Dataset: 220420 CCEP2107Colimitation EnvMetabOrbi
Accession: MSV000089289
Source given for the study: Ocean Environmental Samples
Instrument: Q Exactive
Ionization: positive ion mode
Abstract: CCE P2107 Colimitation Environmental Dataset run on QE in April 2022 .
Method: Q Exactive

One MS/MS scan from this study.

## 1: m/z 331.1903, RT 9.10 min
strong (>30%): 81.070 [C6H9+] 95.086 [C7H11+] 105.070 [C8H9+] 119.086 [C9H11+] 123.081 [C8H11O+] 145.101 [C11H13+] 151.075 161.096 [C11H13O+] 313.180 [C20H25O3+ (loss of H2O)] 331.190 [precursor]
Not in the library, but it fragments like Prorenoate (CC12CCC(=O)C=C1C1CC1C1C2CCC2(C)C1CCC2(O)CCC(=O)O) offset by -42.0470 = -C3H6. 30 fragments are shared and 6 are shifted. Formula C20H26O4, [M+H]+. The link is tentative.
